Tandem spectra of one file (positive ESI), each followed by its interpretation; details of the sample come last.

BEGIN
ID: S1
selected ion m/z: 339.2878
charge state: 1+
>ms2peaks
121.101 | 999 <C9H13+>; 95.086 | 834 <C7H11+>;
93.069 | 831 <C7H9+>; 107.084 | 818 <C8H11+>;
135.117 | 696 <C10H15+>; 91.054 | 344 <C7H7+>;
105.069 | 322 <C8H9+>; 109.100 | 311 <C8H13+>;
174.990 | 175; 97.102 | 173 <C7H13+>;
123.117 | 154; 337.208 | 150;
189.006 | 143; 339.292 | 135;
122.105 | 121; 203.021 | 120;
170.999 | 117; 81.070 | 113 <C6H9+>;
143.001 | 113; 185.011 | 102;
149.132 | 96 <C11H17+>; 191.001 | 96;
79.054 | 95 <C6H7+>; 167.012 | 83;
181.052 | 81; 97.065 | 81 <C6H9O+>;
136.116 | 81; 130.999 | 78
END
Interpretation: Ion formula C21H39O3+; adduct and structure open. Eluted at 655 s.

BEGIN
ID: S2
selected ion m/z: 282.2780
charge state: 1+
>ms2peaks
109.100 | 999 <C8H13+>; 95.086 | 853 <C7H11+>;
133.100 | 660 <C10H13+>; 107.085 | 656 <C8H11+>;
147.116 | 617 <C11H15+>; 121.101 | 503 <C9H13+>;
119.086 | 421 <C9H11+>; 161.132 | 421;
245.226 | 399; 105.068 | 390 <C8H9+>;
93.070 | 356 <C7H9+>; 91.053 | 352 <C7H7+>;
149.134 | 301; 135.117 | 278 <C10H15+>;
175.148 | 242; 81.070 | 239 <C6H9+>;
97.101 | 209 <C7H13+>; 100.077 | 209;
97.066 | 187; 111.118 | 173;
83.084 | 172 <C6H11+>; 111.081 | 170 <C7H11O+>;
122.105 | 165; 153.128 | 148;
120.090 | 134; 95.063 | 130;
137.133 | 129 <C10H17+>; 139.114 | 129
END
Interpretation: Ion formula C18H36NO+; adduct and structure open. Eluted at 656 s.

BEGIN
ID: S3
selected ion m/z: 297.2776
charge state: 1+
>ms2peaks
135.116 | 999 <C10H15+>; 121.100 | 922 <C9H13+>;
107.085 | 745 <C8H11+>; 95.085 | 564 <C7H11+>;
93.069 | 560 <C7H9+>; 149.132 | 429 <C11H17+>;
109.101 | 427 <C8H13+>; 97.065 | 402 <C6H9O+>;
97.101 | 297 <C7H13+>; 111.079 | 290 <C7H11O+>;
125.095 | 247 <C8H13O+>; 163.148 | 222 <C12H19+>;
247.242 | 222 <C18H31+ loss of CH6O2>; 265.251 | 204 <C18H33O+ loss of CH4O>;
111.116 | 188 <C8H15+>; 91.054 | 159 <C7H7+>;
136.119 | 137; 123.112 | 109;
191.178 | 105; 177.163 | 88;
94.073 | 84; 81.069 | 81 <C6H9+>;
139.111 | 77 <C9H15O+>; 108.088 | 75;
79.055 | 71; 96.088 | 68;
122.103 | 63; 153.128 | 63 <C10H17O+>
END
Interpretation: Ion formula C19H37O2+; adduct and structure open. Eluted at 668 s.

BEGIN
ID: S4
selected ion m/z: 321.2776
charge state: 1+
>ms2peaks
95.085 | 999 <C7H11+>; 91.053 | 668 <C7H7+>;
105.070 | 549 <C8H9+>; 131.086 | 503;
109.102 | 482 <C8H13+>; 113.059 | 480 <C6H9O2+>;
121.100 | 460 <C9H13+>; 107.085 | 383 <C8H11+>;
93.070 | 343 <C7H9+>; 119.086 | 341 <C9H11+>;
95.049 | 326 <C6H7O+>; 145.101 | 319 <C11H13+>;
133.101 | 288 <C10H13+>; 81.070 | 269 <C6H9+>;
135.116 | 229 <C10H15+>; 123.078 | 208;
117.070 | 185; 81.032 | 151 <C5H5O+>;
123.116 | 147 <C9H15+>; 161.133 | 145;
96.089 | 145; 159.117 | 145 <C12H15+>;
135.082 | 134; 147.118 | 134;
173.131 | 127 <C13H17+>; 303.262 | 115;
149.135 | 113; 121.065 | 112 <C8H9O+>
END
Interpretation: Ion formula C21H37O2+; adduct and structure open. Eluted at 670 s.

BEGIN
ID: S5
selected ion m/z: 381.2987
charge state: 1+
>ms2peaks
121.101 | 999 <C9H13+>; 285.257 | 608 <C21H33+ loss of C2H8O4>;
145.101 | 565 <C11H13+>; 95.085 | 521 <C7H11+>;
135.117 | 511 <C10H15+>; 109.101 | 449 <C8H13+>;
133.101 | 449 <C10H13+>; 131.086 | 449 <C10H11+>;
159.115 | 430 <C12H15+>; 113.059 | 410 <C6H9O2+>;
119.085 | 397 <C9H11+>; 147.116 | 387 <C11H15+>;
105.069 | 384 <C8H9+>; 93.069 | 379 <C7H9+>;
107.085 | 358 <C8H11+>; 91.054 | 356 <C7H7+>;
173.133 | 338 <C13H17+>; 247.242 | 335;
303.267 | 277 <C21H35O+ loss of C2H6O3>; 321.279 | 263 <C21H37O2+ loss of C2H4O2>;
149.133 | 202 <C11H17+>; 187.148 | 187 <C14H19+>;
123.080 | 184 <C8H11O+>; 135.080 | 165 <C9H11O+>;
161.131 | 159 <C12H17+>; 117.070 | 156 <C9H9+>;
123.116 | 154 <C9H15+>; 286.261 | 139
END
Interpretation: Ion C23H41O4+, likely [M+H]+ of C23H40O4; structure open. Eluted at 671 s.

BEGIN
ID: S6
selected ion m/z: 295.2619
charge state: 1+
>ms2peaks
113.059 | 999 <C6H9O2+>; 107.084 | 864 <C8H11+>;
121.101 | 709 <C9H13+>; 135.116 | 685 <C10H15+>;
95.086 | 603 <C7H11+>; 95.049 | 526 <C6H7O+>;
93.070 | 494 <C7H9+>; 109.100 | 465 <C8H13+>;
149.132 | 357 <C11H17+>; 111.079 | 334;
265.252 | 318 <C18H33O+ loss of CH2O>; 105.067 | 277;
91.054 | 260 <C7H7+>; 97.064 | 255 <C6H9O+>;
97.101 | 206 <C7H13+>; 125.094 | 187;
79.053 | 184 <C6H7+>; 139.113 | 171;
177.162 | 141 <C13H21+>; 191.181 | 138;
81.072 | 137; 119.084 | 128 <C9H11+>;
109.062 | 126; 247.243 | 125;
123.114 | 120; 147.116 | 116 <C11H15+>;
163.146 | 109; 181.156 | 97
END
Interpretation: Ion formula C19H35O2+; adduct and structure open. Eluted at 673 s.

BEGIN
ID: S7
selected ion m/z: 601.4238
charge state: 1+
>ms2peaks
221.153 | 999 <C14H21O2+>; 233.154 | 601 <C15H21O2+>;
203.142 | 571 <C14H19O+>; 157.101 | 523 <C12H13+>;
352.238 | 520 <C24H32O2+•>; 165.091 | 505 <C10H13O2+>;
145.100 | 502 <C11H13+>; 159.116 | 422 <C12H15+>;
237.150 | 383; 143.084 | 344 <C11H11+>;
185.133 | 330; 121.100 | 327 <C9H13+>;
167.106 | 326 <C10H15O2+>; 171.116 | 319 <C13H15+>;
209.132 | 319 <C16H17+>; 119.085 | 305 <C9H11+>;
197.132 | 300 <C15H17+>; 151.076 | 280 <C9H11O2+>;
133.100 | 277 <C10H13+>; 183.114 | 271;
303.196 | 269; 149.096 | 259 <C10H13O+>;
507.346 | 257 <C33H47O4+ loss of C7H10>; 107.085 | 248 <C8H11+>;
207.135 | 238; 169.101 | 236 <C13H13+>;
234.158 | 227; 365.248 | 225
END
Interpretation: Ion formula C40H57O4+; adduct and structure open. Eluted at 681 s.

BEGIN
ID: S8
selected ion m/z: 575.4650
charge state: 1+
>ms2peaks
277.215 | 999 <C18H29O2+>; 295.228 | 496;
109.101 | 283 <C8H13+>; 107.085 | 267 <C8H11+>;
149.131 | 251 <C11H17+>; 147.116 | 241 <C11H15+>;
135.116 | 227 <C10H15+>; 165.130 | 214;
263.238 | 214; 293.135 | 206;
249.223 | 189; 121.103 | 185;
151.110 | 185; 175.148 | 169;
119.086 | 157 <C9H11+>; 105.070 | 148 <C8H9+>;
123.116 | 147 <C9H15+>; 161.132 | 146 <C12H17+>;
111.082 | 140; 133.101 | 140 <C10H13+>;
177.126 | 140 <C12H17O+>; 193.121 | 140 <C12H17O2+>;
259.207 | 131; 278.220 | 124;
163.149 | 116; 179.139 | 116;
125.097 | 115; 245.226 | 113 <C18H29+>
END
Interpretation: Ion formula C36H63O5+; adduct and structure open. Eluted at 779 s.

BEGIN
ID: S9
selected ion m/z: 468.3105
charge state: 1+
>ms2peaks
450.299 | 999 <C29H40NO3+ loss of H2O>; 468.310 | 418 <C29H42NO4+ (precursor)>;
246.074 | 391 <C13H12NO4+>; 228.064 | 366 <C13H10NO3+>;
451.300 | 261; 216.065 | 85 <C12H10NO3+>;
247.081 | 70; 230.079 | 57 <C13H12NO3+>;
452.314 | 51; 229.071 | 45;
242.080 | 42 <C14H12NO3+>; 298.143 | 36;
216.102 | 34; 285.184 | 33;
160.077 | 31
END
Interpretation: Ion formula C29H42NO4+; adduct and structure open. Eluted at 815 s.

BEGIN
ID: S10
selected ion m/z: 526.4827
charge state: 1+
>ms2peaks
236.237 | 999 <C16H30N+>; 224.236 | 325 <C15H30N+>;
254.249 | 229; 237.243 | 148;
219.210 | 88 <C16H27+>; 255.258 | 59;
256.259 | 38; 226.255 | 31
END
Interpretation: Ion formula C32H64NO4+; adduct and structure open. Eluted at 880 s.

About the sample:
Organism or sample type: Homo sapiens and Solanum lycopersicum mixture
Acquired on: maXis
Preparation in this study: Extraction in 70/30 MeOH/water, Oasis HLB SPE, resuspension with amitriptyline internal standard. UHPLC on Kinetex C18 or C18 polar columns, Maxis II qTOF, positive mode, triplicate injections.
Run details: serum percent: 0; material: mixture of human serum (NIST SRM 1950), human fecal extracts and tomato seedling extract; extract: 70/30 methanol/water, SPE Oasis HLB
Dataset: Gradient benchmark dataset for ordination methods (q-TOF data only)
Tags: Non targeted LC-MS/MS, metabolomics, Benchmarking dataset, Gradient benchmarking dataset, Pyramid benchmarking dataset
